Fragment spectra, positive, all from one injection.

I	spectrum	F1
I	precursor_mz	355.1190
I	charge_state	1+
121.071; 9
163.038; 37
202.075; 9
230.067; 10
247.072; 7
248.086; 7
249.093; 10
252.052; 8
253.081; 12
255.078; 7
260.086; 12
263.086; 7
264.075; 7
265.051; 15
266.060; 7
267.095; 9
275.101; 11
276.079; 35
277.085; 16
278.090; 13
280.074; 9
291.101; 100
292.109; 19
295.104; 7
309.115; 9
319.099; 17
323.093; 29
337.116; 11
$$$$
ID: Composition C20H19O6+; not identified further. (p = 0.97). RT = 67 s.
Fragment ions: m/z 323.093 C19H15O5+ (CH4O lost); m/z 319.099 C20H15O4+ (2 H2O lost); m/z 309.115 C19H17O4+ (CH2O2 lost); m/z 265.051 C16H9O4+ (C4H10O2 lost); m/z 255.078 C19H11O+ (CH8O5 lost); m/z 249.093 C17H13O2+ (C3H6O4 lost); m/z 163.038 C9H7O3+ (C11H12O3 lost)

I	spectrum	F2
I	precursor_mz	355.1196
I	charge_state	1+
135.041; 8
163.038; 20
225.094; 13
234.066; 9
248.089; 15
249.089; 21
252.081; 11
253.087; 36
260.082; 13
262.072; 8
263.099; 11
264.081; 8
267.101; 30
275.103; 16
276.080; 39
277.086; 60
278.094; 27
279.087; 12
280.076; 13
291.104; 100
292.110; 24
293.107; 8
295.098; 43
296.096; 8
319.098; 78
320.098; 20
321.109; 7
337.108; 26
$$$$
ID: Ion C20H19O6+, likely [M+H]+ of C20H18O6; structure open. (p = 0.96). RT = 90 s.
Fragment ions: m/z 337.108 C20H17O5+ (H2O lost); m/z 319.098 C20H15O4+ (2 H2O lost); m/z 295.098 C18H15O4+ (C2H4O2 lost); m/z 279.087 C14H15O6+ (C6H4 lost); m/z 277.086 C18H13O3+ (C2H6O3 lost); m/z 267.101 C17H15O3+ (C3H4O3 lost); m/z 253.087 C16H13O3+ (C4H6O3 lost); m/z 249.089 C17H13O2+ (C3H6O4 lost); m/z 163.038 C9H7O3+ (C11H12O3 lost)

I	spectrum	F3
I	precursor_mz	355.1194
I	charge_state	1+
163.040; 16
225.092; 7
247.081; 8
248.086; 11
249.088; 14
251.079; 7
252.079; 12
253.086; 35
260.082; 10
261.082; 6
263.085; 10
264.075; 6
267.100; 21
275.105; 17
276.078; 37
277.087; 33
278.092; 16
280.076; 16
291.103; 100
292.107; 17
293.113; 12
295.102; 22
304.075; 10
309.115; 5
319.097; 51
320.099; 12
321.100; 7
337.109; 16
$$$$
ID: Ion C20H19O6+, likely [M+H]+ of C20H18O6; structure open. (p = 0.96). RT = 93 s.
Fragment ions: m/z 337.109 C20H17O5+ (H2O lost); m/z 319.097 C20H15O4+ (2 H2O lost); m/z 309.115 C19H17O4+ (CH2O2 lost); m/z 277.087 C18H13O3+ (C2H6O3 lost); m/z 275.105 C19H15O2+ (CH4O4 lost); m/z 267.100 C17H15O3+ (C3H4O3 lost); m/z 253.086 C16H13O3+ (C4H6O3 lost); m/z 249.088 C17H13O2+ (C3H6O4 lost); m/z 225.092 C15H13O2+ (C5H6O4 lost); m/z 163.040 C9H7O3+ (C11H12O3 lost)

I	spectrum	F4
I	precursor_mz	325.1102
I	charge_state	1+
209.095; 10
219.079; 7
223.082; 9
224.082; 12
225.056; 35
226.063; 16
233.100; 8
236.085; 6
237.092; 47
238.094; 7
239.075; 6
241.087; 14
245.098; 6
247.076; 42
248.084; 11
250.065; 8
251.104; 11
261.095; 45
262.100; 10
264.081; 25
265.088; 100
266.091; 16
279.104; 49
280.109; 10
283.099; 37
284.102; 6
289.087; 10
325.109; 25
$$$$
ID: Ion C19H17O5+, likely [M+H]+ of C19H16O5; structure open. (p = 0.96). RT = 108 s.
Fragment ions: m/z 325.109 C19H17O5+ (precursor); m/z 289.087 C19H13O3+ (2 H2O lost); m/z 283.099 C17H15O4+ (C2H2O lost); m/z 279.104 C18H15O3+ (CH2O2 lost); m/z 265.088 C17H13O3+ (C2H4O2 lost); m/z 251.104 C17H15O2+ (C2H2O3 lost); m/z 247.076 C17H11O2+ (C2H6O3 lost); m/z 245.098 C18H13O+ (CH4O4 lost); m/z 241.087 C15H13O3+ (C4H4O2 lost); m/z 237.092 C16H13O2+ (C3H4O3 lost); m/z 225.056 C14H9O3+ (C5H8O2 lost); m/z 219.079 C16H11O+ (C3H6O4 lost); m/z 209.095 C15H13O+ (C4H4O4 lost)

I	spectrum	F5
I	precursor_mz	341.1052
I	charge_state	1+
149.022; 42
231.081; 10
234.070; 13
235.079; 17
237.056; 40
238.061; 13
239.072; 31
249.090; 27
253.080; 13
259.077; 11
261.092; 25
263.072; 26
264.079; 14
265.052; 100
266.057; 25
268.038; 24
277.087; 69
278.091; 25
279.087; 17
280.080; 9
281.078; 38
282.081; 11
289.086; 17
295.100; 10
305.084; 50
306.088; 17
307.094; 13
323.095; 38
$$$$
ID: Ion C19H17O6+, likely [M+H]+ of C19H16O6; structure open. (p = 0.93). RT = 109 s.
Fragment ions: m/z 323.095 C19H15O5+ (H2O lost); m/z 305.084 C19H13O4+ (2 H2O lost); m/z 295.100 C18H15O4+ (CH2O2 lost); m/z 281.078 C17H13O4+ (C2H4O2 lost); m/z 277.087 C18H13O3+ (CH2O2 + H2O lost); m/z 265.052 C16H9O4+ (C3H8O2 lost); m/z 263.072 C17H11O3+ (C2H6O3 lost); m/z 261.092 C18H13O2+ (CH4O4 lost); m/z 259.077 C18H11O2+ (CH6O4 lost); m/z 249.090 C17H13O2+ (C2H4O4 lost); m/z 239.072 C15H11O3+ (C4H6O3 lost); m/z 237.056 C15H9O3+ (C4H8O3 lost); m/z 231.081 C17H11O+ (C2H6O5 lost); m/z 149.022 C8H5O3+ (C11H12O3 lost)

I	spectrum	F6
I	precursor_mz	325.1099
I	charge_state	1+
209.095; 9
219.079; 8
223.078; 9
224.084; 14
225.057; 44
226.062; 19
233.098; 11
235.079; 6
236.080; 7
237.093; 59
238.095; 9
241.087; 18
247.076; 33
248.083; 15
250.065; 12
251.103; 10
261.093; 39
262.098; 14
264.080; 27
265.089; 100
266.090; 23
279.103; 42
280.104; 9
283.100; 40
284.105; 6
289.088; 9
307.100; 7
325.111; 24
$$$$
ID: Composition C19H17O5+; not identified further. (p = 1.00). RT = 112 s.
Fragment ions: m/z 307.100 C19H15O4+ (H2O lost); m/z 289.088 C19H13O3+ (2 H2O lost); m/z 283.100 C17H15O4+ (C2H2O lost); m/z 279.103 C18H15O3+ (CH2O2 lost); m/z 265.089 C17H13O3+ (C2H4O2 lost); m/z 261.093 C18H13O2+ (CH2O2 + H2O lost); m/z 247.076 C17H11O2+ (C2H6O3 lost); m/z 241.087 C15H13O3+ (C4H4O2 lost); m/z 237.093 C16H13O2+ (C3H4O3 lost); m/z 233.098 C17H13O+ (C2H4O4 lost); m/z 225.057 C14H9O3+ (C5H8O2 lost); m/z 223.078 C15H11O2+ (C4H6O3 lost); m/z 219.079 C16H11O+ (C3H6O4 lost); m/z 209.095 C15H13O+ (C4H4O4 lost)

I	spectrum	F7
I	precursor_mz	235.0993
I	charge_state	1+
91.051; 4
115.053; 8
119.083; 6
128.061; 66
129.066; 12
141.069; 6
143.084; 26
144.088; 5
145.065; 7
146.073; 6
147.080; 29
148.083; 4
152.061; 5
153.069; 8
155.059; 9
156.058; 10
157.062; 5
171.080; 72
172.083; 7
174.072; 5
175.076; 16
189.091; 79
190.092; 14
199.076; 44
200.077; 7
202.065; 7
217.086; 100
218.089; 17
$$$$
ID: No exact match. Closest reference: Dihydrocitrinone, Cc1c(O)c(C(=O)O)c(O)c2c1C(C)C(C)OC2=O ([M+H]+ 267.0863), shifted by -31.9898 (-O2). Ion C13H15O4+, neutral C13H14O4. Treat the relationship as a lead only. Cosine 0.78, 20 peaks. RT = 113 s.
Fragment ions: m/z 217.086 C13H13O3+ (H2O lost); m/z 199.076 C13H11O2+ (2 H2O lost); m/z 189.091 C12H13O2+ (CH2O2 lost); m/z 175.076 C11H11O2+ (C2H4O2 lost); m/z 171.080 C12H11O+ (CH2O2 + H2O lost); m/z 147.080 C10H11O+ (C3H4O3 lost); m/z 143.084 C11H11+ (C2H4O4 lost); m/z 115.053 C9H7+ (C4H8O4 lost)

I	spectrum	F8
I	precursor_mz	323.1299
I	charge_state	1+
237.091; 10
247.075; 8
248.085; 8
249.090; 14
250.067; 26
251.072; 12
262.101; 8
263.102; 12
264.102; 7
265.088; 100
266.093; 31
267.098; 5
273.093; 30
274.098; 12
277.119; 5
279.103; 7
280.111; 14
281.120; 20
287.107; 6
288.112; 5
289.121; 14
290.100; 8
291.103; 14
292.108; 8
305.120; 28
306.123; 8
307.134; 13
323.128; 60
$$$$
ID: Composition C20H19O4+; not identified further. (p = 0.95). RT = 117 s.
Fragment ions: m/z 323.128 C20H19O4+ (precursor); m/z 305.120 C20H17O3+ (H2O lost); m/z 287.107 C20H15O2+ (2 H2O lost); m/z 281.120 C18H17O3+ (C2H2O lost); m/z 279.103 C18H15O3+ (C2H4O lost); m/z 273.093 C19H13O2+ (CH6O2 lost); m/z 265.088 C17H13O3+ (C3H6O lost); m/z 249.090 C17H13O2+ (C3H6O2 lost); m/z 247.075 C17H11O2+ (C3H8O2 lost); m/z 237.091 C16H13O2+ (C4H6O2 lost)

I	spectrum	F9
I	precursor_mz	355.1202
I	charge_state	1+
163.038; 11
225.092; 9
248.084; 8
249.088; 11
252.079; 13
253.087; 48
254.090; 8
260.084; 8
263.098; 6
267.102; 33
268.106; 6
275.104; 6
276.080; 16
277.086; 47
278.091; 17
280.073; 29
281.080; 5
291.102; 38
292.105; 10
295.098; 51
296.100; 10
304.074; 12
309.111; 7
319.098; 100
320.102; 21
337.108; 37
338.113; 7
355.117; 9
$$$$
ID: Composition C20H19O6+; not identified further. (p = 1.00). RT = 129 s.
Fragment ions: m/z 355.117 C20H19O6+ (precursor); m/z 337.108 C20H17O5+ (H2O lost); m/z 319.098 C20H15O4+ (2 H2O lost); m/z 309.111 C19H17O4+ (CH2O2 lost); m/z 295.098 C18H15O4+ (C2H4O2 lost); m/z 281.080 C17H13O4+ (C3H6O2 lost); m/z 277.086 C18H13O3+ (C2H6O3 lost); m/z 275.104 C19H15O2+ (CH4O4 lost); m/z 267.102 C17H15O3+ (C3H4O3 lost); m/z 253.087 C16H13O3+ (C4H6O3 lost); m/z 249.088 C17H13O2+ (C3H6O4 lost); m/z 225.092 C15H13O2+ (C5H6O4 lost); m/z 163.038 C9H7O3+ (C11H12O3 lost)

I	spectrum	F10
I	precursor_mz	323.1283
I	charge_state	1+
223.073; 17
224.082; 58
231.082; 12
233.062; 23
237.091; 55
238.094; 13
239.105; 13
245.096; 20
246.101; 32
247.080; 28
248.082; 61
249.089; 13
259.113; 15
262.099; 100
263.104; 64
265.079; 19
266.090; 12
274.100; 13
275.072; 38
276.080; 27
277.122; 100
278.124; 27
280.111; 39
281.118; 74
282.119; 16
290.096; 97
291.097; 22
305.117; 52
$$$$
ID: Ion C20H19O4+, likely [M+H]+ of C20H18O4; structure open. (p = 0.97). RT = 135 s.
Fragment ions: m/z 305.117 C20H17O3+ (H2O lost); m/z 281.118 C18H17O3+ (C2H2O lost); m/z 277.122 C19H17O2+ (CH2O2 lost); m/z 275.072 C18H11O3+ (C2H8O lost); m/z 263.104 C18H15O2+ (C2H4O2 lost); m/z 259.113 C19H15O+ (CH2O2 + H2O lost); m/z 249.089 C17H13O2+ (C3H6O2 lost); m/z 245.096 C18H13O+ (C2H6O3 lost); m/z 239.105 C16H15O2+ (C4H4O2 lost); m/z 237.091 C16H13O2+ (C4H6O2 lost); m/z 233.062 C16H9O2+ (C4H10O2 lost); m/z 231.082 C17H11O+ (C3H8O3 lost); m/z 223.073 C15H11O2+ (C5H8O2 lost)

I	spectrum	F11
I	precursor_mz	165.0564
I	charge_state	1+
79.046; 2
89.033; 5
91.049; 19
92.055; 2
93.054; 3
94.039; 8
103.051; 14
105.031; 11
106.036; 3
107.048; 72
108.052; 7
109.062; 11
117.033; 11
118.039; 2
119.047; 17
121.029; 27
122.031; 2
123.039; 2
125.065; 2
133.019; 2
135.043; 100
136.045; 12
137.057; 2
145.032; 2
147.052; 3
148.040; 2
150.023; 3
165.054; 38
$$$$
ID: Composition C9H9O3+; not identified further. (p = 1.00). RT = 138 s.
Fragment ions: m/z 165.054 C9H9O3+ (precursor); m/z 135.043 C8H7O2+ (CH2O lost); m/z 121.029 C7H5O2+ (C2H4O lost); m/z 117.033 C8H5O+ (CH4O2 lost); m/z 107.048 C7H7O+ (C2H2O2 lost)

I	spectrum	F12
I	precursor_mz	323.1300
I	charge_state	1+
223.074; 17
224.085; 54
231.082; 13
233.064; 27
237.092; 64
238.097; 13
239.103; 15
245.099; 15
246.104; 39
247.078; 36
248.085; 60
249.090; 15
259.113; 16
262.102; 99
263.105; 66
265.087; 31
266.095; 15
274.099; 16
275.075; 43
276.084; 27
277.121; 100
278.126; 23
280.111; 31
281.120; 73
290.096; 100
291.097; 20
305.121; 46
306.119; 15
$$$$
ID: Ion C20H19O4+, likely [M+H]+ of C20H18O4; structure open. (p = 0.97). RT = 139 s.
Fragment ions: m/z 281.120 C18H17O3+ (C2H2O lost); m/z 277.121 C19H17O2+ (CH2O2 lost); m/z 265.087 C17H13O3+ (C3H6O lost); m/z 263.105 C18H15O2+ (C2H4O2 lost); m/z 259.113 C19H15O+ (CH2O2 + H2O lost); m/z 237.092 C16H13O2+ (C4H6O2 lost); m/z 231.082 C17H11O+ (C3H8O3 lost); m/z 223.074 C15H11O2+ (C5H8O2 lost)

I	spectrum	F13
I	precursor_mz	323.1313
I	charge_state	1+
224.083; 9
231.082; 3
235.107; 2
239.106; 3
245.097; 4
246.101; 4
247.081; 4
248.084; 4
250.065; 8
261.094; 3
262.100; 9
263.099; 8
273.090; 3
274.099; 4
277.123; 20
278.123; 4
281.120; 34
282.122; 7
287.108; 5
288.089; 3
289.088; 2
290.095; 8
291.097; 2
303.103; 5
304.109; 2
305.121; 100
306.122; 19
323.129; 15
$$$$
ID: Best ion formula, uncertain: C20H19O4+. (p = 0.59). RT = 147 s.
Fragment ions: m/z 323.129 C20H19O4+ (precursor); m/z 305.121 C20H17O3+ (H2O lost); m/z 287.108 C20H15O2+ (2 H2O lost); m/z 281.120 C18H17O3+ (C2H2O lost); m/z 277.123 C19H17O2+ (CH2O2 lost)

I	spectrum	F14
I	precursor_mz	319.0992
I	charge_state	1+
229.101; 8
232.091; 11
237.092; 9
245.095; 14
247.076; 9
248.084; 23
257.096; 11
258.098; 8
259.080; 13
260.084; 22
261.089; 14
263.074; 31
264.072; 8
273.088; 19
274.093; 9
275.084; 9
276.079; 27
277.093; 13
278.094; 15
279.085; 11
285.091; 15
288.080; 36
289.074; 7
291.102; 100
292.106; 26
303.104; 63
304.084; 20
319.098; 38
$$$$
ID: Composition C20H15O4+; not identified further. (p = 0.96). RT = 159 s.
Fragment ions: m/z 319.098 C20H15O4+ (precursor); m/z 273.088 C19H13O2+ (CH2O2 lost); m/z 261.089 C18H13O2+ (C2H2O2 lost); m/z 257.096 C19H13O+ (CH2O3 lost); m/z 247.076 C17H11O2+ (C3H4O2 lost); m/z 245.095 C18H13O+ (C2H2O3 lost); m/z 237.092 C16H13O2+ (C4H2O2 lost); m/z 229.101 C18H13+ (C2H2O4 lost)

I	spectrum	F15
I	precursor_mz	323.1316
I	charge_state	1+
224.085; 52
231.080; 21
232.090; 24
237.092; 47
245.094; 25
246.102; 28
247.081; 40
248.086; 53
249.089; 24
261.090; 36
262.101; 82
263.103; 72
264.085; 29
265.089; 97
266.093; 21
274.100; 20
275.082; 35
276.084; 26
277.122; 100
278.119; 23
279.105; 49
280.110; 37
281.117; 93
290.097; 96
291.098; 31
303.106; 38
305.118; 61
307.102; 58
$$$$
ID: Ion C20H19O4+, likely [M+H]+ of C20H18O4; structure open. (p = 0.94). RT = 162 s.
Fragment ions: m/z 305.118 C20H17O3+ (H2O lost); m/z 281.117 C18H17O3+ (C2H2O lost); m/z 279.105 C18H15O3+ (C2H4O lost); m/z 277.122 C19H17O2+ (CH2O2 lost); m/z 265.089 C17H13O3+ (C3H6O lost); m/z 261.090 C18H13O2+ (C2H6O2 lost); m/z 245.094 C18H13O+ (C2H6O3 lost); m/z 237.092 C16H13O2+ (C4H6O2 lost); m/z 231.080 C17H11O+ (C3H8O3 lost)

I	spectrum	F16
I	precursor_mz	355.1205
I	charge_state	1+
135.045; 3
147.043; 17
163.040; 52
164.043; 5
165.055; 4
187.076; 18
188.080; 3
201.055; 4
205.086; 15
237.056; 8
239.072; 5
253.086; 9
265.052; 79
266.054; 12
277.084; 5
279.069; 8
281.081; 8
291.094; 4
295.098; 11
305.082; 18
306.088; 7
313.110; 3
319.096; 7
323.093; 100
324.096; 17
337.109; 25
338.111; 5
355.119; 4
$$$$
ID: Composition C20H19O6+; not identified further. (p = 0.96). RT = 180 s.
Fragment ions: m/z 355.119 C20H19O6+ (precursor); m/z 337.109 C20H17O5+ (H2O lost); m/z 323.093 C19H15O5+ (CH4O lost); m/z 319.096 C20H15O4+ (2 H2O lost); m/z 305.082 C19H13O4+ (CH6O2 lost); m/z 295.098 C18H15O4+ (C2H4O2 lost); m/z 281.081 C17H13O4+ (C3H6O2 lost); m/z 277.084 C18H13O3+ (C2H6O3 lost); m/z 265.052 C16H9O4+ (C4H10O2 lost); m/z 253.086 C16H13O3+ (C4H6O3 lost); m/z 239.072 C15H11O3+ (C5H8O3 lost); m/z 237.056 C15H9O3+ (C5H10O3 lost); m/z 205.086 C12H13O3+ (C8H6O3 lost); m/z 187.076 C12H11O2+ (C8H8O4 lost); m/z 163.040 C9H7O3+ (C11H12O3 lost); m/z 147.043 C9H7O2+

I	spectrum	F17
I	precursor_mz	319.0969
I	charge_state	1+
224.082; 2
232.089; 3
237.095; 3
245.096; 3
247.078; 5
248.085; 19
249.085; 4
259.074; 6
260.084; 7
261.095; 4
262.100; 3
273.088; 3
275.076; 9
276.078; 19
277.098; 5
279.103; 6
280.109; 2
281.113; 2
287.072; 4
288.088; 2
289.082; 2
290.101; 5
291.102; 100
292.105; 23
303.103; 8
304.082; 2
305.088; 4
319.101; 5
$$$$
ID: Composition C20H15O4+; not identified further. (p = 0.98). RT = 187 s.
Fragment ions: m/z 259.074 C18H11O2+ (C2H4O2 lost); m/z 247.078 C17H11O2+ (C3H4O2 lost)

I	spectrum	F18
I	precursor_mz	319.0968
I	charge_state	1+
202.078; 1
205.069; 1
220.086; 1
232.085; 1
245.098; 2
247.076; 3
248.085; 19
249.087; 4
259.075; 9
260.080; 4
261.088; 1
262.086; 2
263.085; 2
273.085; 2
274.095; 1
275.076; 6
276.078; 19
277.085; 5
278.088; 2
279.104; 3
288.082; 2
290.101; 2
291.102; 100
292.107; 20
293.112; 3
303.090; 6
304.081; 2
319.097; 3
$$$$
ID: Composition C20H15O4+; not identified further. (p = 0.98). RT = 190 s.
Fragment ions: m/z 319.097 C20H15O4+ (precursor); m/z 277.085 C18H13O3+ (C2H2O lost); m/z 259.075 C18H11O2+ (C2H4O2 lost)

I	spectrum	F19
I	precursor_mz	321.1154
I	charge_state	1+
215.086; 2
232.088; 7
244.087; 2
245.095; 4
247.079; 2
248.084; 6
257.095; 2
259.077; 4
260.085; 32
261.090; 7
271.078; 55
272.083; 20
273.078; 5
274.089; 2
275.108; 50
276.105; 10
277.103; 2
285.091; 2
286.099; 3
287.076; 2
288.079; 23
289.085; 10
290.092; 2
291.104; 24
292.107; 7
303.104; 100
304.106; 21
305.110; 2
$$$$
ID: Best ion formula, uncertain: C20H17O4+. (p = 0.77). RT = 197 s.
Fragment ions: m/z 303.104 C20H15O3+ (H2O lost); m/z 275.108 C19H15O2+ (CH2O2 lost); m/z 271.078 C19H11O2+ (CH6O2 lost); m/z 259.077 C18H11O2+ (C2H6O2 lost)

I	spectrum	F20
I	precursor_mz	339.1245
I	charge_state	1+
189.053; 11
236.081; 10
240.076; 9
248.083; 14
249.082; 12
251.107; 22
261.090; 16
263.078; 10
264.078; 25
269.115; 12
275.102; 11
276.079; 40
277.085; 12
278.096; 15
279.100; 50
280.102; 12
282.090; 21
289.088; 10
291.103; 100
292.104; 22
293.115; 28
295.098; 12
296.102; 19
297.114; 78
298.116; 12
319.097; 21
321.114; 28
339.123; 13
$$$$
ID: Composition C20H19O5+; not identified further. (p = 0.99). RT = 200 s.
Fragment ions: m/z 339.123 C20H19O5+ (precursor); m/z 321.114 C20H17O4+ (H2O lost); m/z 297.114 C18H17O4+ (C2H2O lost); m/z 295.098 C18H15O4+ (C2H4O lost); m/z 293.115 C19H17O3+ (CH2O2 lost); m/z 289.088 C19H13O3+ (CH6O2 lost); m/z 279.100 C18H15O3+ (C2H4O2 lost); m/z 269.115 C17H17O3+ (C3H2O2 lost); m/z 261.090 C18H13O2+ (C2H6O3 lost); m/z 251.107 C17H15O2+ (C3H4O3 lost); m/z 189.053 C11H9O3+ (C9H10O2 lost)

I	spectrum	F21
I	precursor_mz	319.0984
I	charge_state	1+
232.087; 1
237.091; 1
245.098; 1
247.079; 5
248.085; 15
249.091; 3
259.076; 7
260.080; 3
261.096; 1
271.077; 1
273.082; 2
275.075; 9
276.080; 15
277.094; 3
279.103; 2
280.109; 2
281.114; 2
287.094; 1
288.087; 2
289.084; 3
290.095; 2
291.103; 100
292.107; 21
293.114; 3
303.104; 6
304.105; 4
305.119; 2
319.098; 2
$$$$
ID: Composition C20H15O4+; not identified further. (p = 0.98). RT = 225 s.
Fragment ions: m/z 319.098 C20H15O4+ (precursor); m/z 259.076 C18H11O2+ (C2H4O2 lost)

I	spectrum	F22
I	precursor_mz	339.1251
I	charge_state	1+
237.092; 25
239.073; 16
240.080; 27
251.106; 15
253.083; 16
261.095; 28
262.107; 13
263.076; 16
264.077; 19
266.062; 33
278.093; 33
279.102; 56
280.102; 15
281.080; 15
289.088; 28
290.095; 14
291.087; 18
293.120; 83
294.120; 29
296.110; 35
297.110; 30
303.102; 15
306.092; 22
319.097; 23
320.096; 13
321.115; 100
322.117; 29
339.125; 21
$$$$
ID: Ion C20H19O5+, likely [M+H]+ of C20H18O5; structure open. (p = 0.95). RT = 226 s.
Fragment ions: m/z 339.125 C20H19O5+ (precursor); m/z 321.115 C20H17O4+ (H2O lost); m/z 303.102 C20H15O3+ (2 H2O lost); m/z 297.110 C18H17O4+ (C2H2O lost); m/z 293.120 C19H17O3+ (CH2O2 lost); m/z 289.088 C19H13O3+ (CH6O2 lost); m/z 281.080 C17H13O4+ (C3H6O lost); m/z 279.102 C18H15O3+ (C2H4O2 lost); m/z 253.083 C16H13O3+ (C4H6O2 lost); m/z 251.106 C17H15O2+ (C3H4O3 lost); m/z 237.092 C16H13O2+ (C4H6O3 lost)
Chance of each structure for C20H18O5 [M+H]+: COc1cccc2c1C1Oc3ccc4c(c3C2O1)C(=O)CC(C)(O)C4 (0.20); 12-deoxo-12-hydroxy-8-O-methyltetrangomycin, COc1cccc2c1C(=O)c1ccc3c(c1C2O)C(=O)CC(C)(O)C3 (0.03); Angucyclinone C, COc1cccc2c1COc1ccc3c(c1C2=O)C(=O)CC(C)(O)C3 (0.03); something else (0.74)

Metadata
Source: Streptomyces sp. QL37
MS platform: microTOF LC
Preparation in this study: Culture extracts diluted 1:10 and analysed by microTOF LC-MS; media controls diluted 1:10 or 1:100.
Study design: Extracts of Streptomyces sp. QL37 wild type, lug gene mutants and strains with lug genes expressed from an ermE promoter were grown on MM and R5 media and analysed alongside media controls and a lugdunomycin standard. The design tests the role of lug genes in lugdunomycin production.
Medium: minimal medium (MM)
Genotype: overexpression of SARP under ermE promoter
Data set: Streptomyces species QL37 standards
